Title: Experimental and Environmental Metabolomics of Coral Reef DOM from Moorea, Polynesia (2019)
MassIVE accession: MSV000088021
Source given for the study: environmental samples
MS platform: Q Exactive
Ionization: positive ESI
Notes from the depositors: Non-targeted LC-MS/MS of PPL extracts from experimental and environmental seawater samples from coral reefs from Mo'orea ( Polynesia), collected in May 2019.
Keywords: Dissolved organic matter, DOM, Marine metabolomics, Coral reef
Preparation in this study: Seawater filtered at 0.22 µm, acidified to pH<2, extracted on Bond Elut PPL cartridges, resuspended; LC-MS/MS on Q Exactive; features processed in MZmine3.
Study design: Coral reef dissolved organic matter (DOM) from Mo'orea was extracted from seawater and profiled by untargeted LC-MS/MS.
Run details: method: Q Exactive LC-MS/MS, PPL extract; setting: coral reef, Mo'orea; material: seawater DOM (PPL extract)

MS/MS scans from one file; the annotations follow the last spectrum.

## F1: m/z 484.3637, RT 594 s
(87.0442,28)[C4H7O2+]  (89.0598,21)  (93.0700,19)[C7H9+]  (95.0856,17)[C7H11+]  (99.0441,36)[C5H7O2+]  (107.0856,39)[C8H11+]  (109.1014,20)[C8H13+]  (123.1168,18)[C9H15+]  (125.0963,27)[C8H13O+]  (153.0911,72)[C9H13O2+]  (169.1225,34)[C10H17O2+]  (170.1179,32)[C9H16NO2+]  (171.1017,43)[C9H15O3+]  (197.1171,24)[C11H17O3+]  (213.1481,18)[C12H21O3+]  (215.1280,100)[C11H19O4+]  (253.1791,46)[C15H25O3+]  (279.2323,23)[C18H31O2+]
## F2: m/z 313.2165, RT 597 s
(95.0856,17)[C7H11+]  (115.0754,15)[C6H11O2+]  (133.1013,13)  (147.1169,49)[C11H15+]  (157.1013,12)[C12H13+]  (169.1013,35)[C13H13+]  (171.1169,17)[C13H15+]  (173.1326,20)[C13H17+]  (185.1326,12)[C14H17+]  (197.1324,15)[C15H17+]  (211.1482,68)[C16H19+]  (225.1639,55)[C17H21+ (loss of C4H8O2)]  (239.0704,22)  (267.1755,18)[C19H23O+ (loss of C2H6O)]  (267.2110,100)[C20H27+ (loss of CH2O2)]  (295.1333,22)  (295.2063,13)[C21H27O+ (loss of H2O)]  (313.2177,47)[precursor]
## F3: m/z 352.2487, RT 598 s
(95.0856,18)[C7H11+]  (107.0856,20)[C8H11+]  (123.1169,15)[C9H15+]  (133.0285,24)[C8H5O2+]  (133.1013,30)  (145.1013,15)[C11H13+]  (147.1169,18)[C11H15+]  (159.1171,28)[C12H15+]  (173.0964,16)[C12H13O+]  (197.1326,16)  (211.1484,37)  (219.1044,24)  (243.2110,80)[C18H27+]  (253.1953,100)[C19H25+ (loss of CH9NO4)]  (271.2060,88)[C19H27O+ (loss of CH7NO3)]  (289.2164,43)[C19H29O2+ (loss of CH5NO2)]  (299.2009,58)[C20H27O2+ (loss of 2 H2O + NH3)]  (317.2115,49)[C20H29O3+ (loss of H2O + NH3)]
## F4: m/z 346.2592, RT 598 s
(79.0545,12)[C6H7+]  (81.0701,14)[C6H9+]  (89.0599,100)  (93.0701,25)[C7H9+]  (95.0857,19)[C7H11+]  (107.0856,37)[C8H11+]  (109.0650,13)[C7H9O+]  (109.1013,11)[C8H13+]  (121.1013,25)[C9H13+]  (125.0962,11)[C8H13O+]  (131.0857,18)[C10H11+]  (133.1014,13)  (145.1225,69)[C8H17O2+]  (149.0964,46)[C10H13O+]  (167.1069,48)[C10H15O2+]  (211.1329,20)  (298.3109,33)  (329.2141,44)
## F5: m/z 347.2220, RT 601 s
(107.0856,88)[C8H11+]  (147.1169,6)[C11H15+]  (149.0963,2)  (163.0755,65)[C10H11O2+]  (163.1115,2)  (165.1275,100)[C11H17O+]  (187.1117,4)  (193.1224,3)  (211.1330,3)  (253.1588,8)[C18H21O+ (loss of C3H10O3)]  (283.2059,5)[C20H27O+ (loss of CH2O2 + H2O)]  (311.2009,8)[C21H27O2+ (loss of 2 H2O)]  (329.2114,34)[C21H29O3+ (loss of H2O)]  (347.2235,2)[precursor]
## F6: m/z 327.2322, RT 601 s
(81.0701,9)[C6H9+]  (93.0700,7)[C7H9+]  (95.0857,10)[C7H11+]  (105.0700,5)[C8H9+]  (107.0856,7)[C8H11+]  (109.1013,11)[C8H13+]  (117.0700,12)[C9H9+]  (123.1169,6)[C9H15+]  (131.0857,10)[C10H11+]  (133.1013,32)  (145.1014,7)[C11H13+]  (157.1014,6)[C12H13+]  (159.1171,94)[C12H15+]  (173.1325,11)[C13H17+]  (199.1481,10)[C15H19+]  (285.1850,7)[C19H25O2+ (loss of C3H6)]  (309.1859,9)  (327.2329,100)[precursor]
## F7: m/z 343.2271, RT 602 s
(81.0702,32)[C6H9+]  (93.0699,19)[C7H9+]  (95.0857,39)[C7H11+]  (107.0856,19)[C8H11+]  (109.1013,24)[C8H13+]  (121.1011,18)[C9H13+]  (133.1013,17)  (169.1014,53)[C13H13+]  (177.1275,20)[C12H17O+]  (225.1640,66)[C17H21+]  (238.0949,21)  (241.1592,18)[C17H21O+]  (263.2369,22)  (279.2108,19)[C21H27+ (loss of CH2O2 + H2O)]  (280.2638,38)  (297.2214,100)[C21H29O+ (loss of CH2O2)]  (325.2177,40)  (343.2268,65)[precursor]
## F8: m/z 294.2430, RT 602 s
(81.0701,40)[C6H9+]  (93.0700,79)[C7H9+]  (95.0856,46)[C7H11+]  (99.0805,86)[C6H11O+]  (119.0856,29)[C9H11+]  (121.1013,28)[C9H13+]  (133.1013,69)  (135.1169,31)[C10H15+]  (144.1384,34)[C8H18NO+]  (145.1013,27)[C11H13+]  (151.1119,100)[C10H15O+]  (161.1327,75)[C12H17+]  (163.1119,35)[C11H15O+]  (179.1431,68)[C12H19O+]  (196.1697,61)[C12H22NO+ (loss of C6H10O)]  (259.2059,39)[C18H27O+ (loss of H2O + NH3)]  (277.2163,53)[C18H29O2+ (loss of NH3)]  (294.2436,30)[precursor]
## F9: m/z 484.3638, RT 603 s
(83.0858,9)[C6H11+]  (93.0700,8)[C7H9+]  (107.0856,32)[C8H11+]  (121.1013,12)[C9H13+]  (123.1169,14)[C9H15+]  (125.0962,25)[C8H13O+]  (142.1592,50)  (151.1118,9)[C10H15O+]  (153.0912,56)[C9H13O2+]  (163.1483,15)[C12H19+]  (169.1225,19)[C10H17O2+]  (170.1177,57)[C9H16NO2+]  (171.1017,46)[C9H15O3+]  (213.1487,23)[C12H21O3+]  (215.1281,100)[C11H19O4+]  (253.1801,47)[C15H25O3+]  (271.1903,9)[C15H27O4+]  (294.2432,13)[C18H32NO2+]
## F10: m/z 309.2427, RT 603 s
(79.0545,2)  (81.0701,60)[C6H9+]  (95.0856,25)[C7H11+]  (97.0649,18)[C6H9O+]  (109.1013,4)[C8H13+]  (137.0963,26)[C9H13O+]  (137.1325,37)[C10H17+]  (155.1068,100)[C9H15O2+]  (173.1174,46)[C9H17O3+]  (309.2422,10)[precursor]
## F11: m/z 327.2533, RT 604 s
(81.0701,25)[C6H9+]  (95.0856,15)[C7H11+]  (97.0649,18)[C6H9O+]  (109.1012,5)[C8H13+]  (133.1012,3)  (137.0963,27)[C9H13O+]  (137.1326,25)[C10H17+]  (155.0859,3)  (155.1068,100)[C9H15O2+]  (159.1170,8)[C12H15+]  (171.1170,2)  (173.1174,46)[C9H17O3+]  (211.1483,6)[C16H19+]  (253.1953,14)  (281.1901,3)  (299.2009,6)  (309.1881,3)  (309.2437,7)[C19H33O3+ (loss of H2O)]
## F12: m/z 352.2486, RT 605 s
(93.0700,15)[C7H9+]  (107.0856,36)[C8H11+]  (109.1013,26)[C8H13+]  (123.1169,17)[C9H15+]  (133.1013,16)  (135.1169,56)[C10H15+]  (159.1170,16)[C12H15+]  (167.1068,14)[C10H15O2+]  (197.1326,70)  (211.1482,18)  (243.1383,55)  (243.2109,40)[C18H27+]  (253.1953,65)[C19H25+ (loss of CH9NO4)]  (271.2059,100)[C19H27O+ (loss of CH7NO3)]  (289.2163,37)[C19H29O2+ (loss of CH5NO2)]  (299.2008,32)[C20H27O2+ (loss of 2 H2O + NH3)]  (317.2115,35)[C20H29O3+ (loss of H2O + NH3)]  (352.2481,32)[precursor]

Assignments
F1 (484.3637): The ion is C27H50NO6+.
F2 (313.2165): The ion is C21H29O2+. Likely class: Prenol lipids.
F3 (352.2487): C20H34NO4+; most likely C20H30O4 as [M+NH4]+. No structure assigned.
F4 (346.2592): C18H36NO5+; most likely C18H32O5 as [M+NH4]+. No structure assigned.
F5 (347.2220): C21H31O4+; most likely C21H30O4 as [M+H]+. No structure assigned.
F6 (327.2322): The ion is C22H31O2+. Likely class: Prenol lipids.
F7 (343.2271): The ion is C22H31O3+.
F8 (294.2430): The ion is C18H32NO2+.
F9 (484.3638): The ion is C27H50NO6+.
F10 (309.2427): The ion is C19H33O3+. Likely class: Prenol lipids.
F11 (327.2533): C19H35O4+; most likely C19H34O4 as [M+H]+. No structure assigned.
F12 (352.2486): C20H34NO4+; most likely C20H30O4 as [M+NH4]+. No structure assigned.
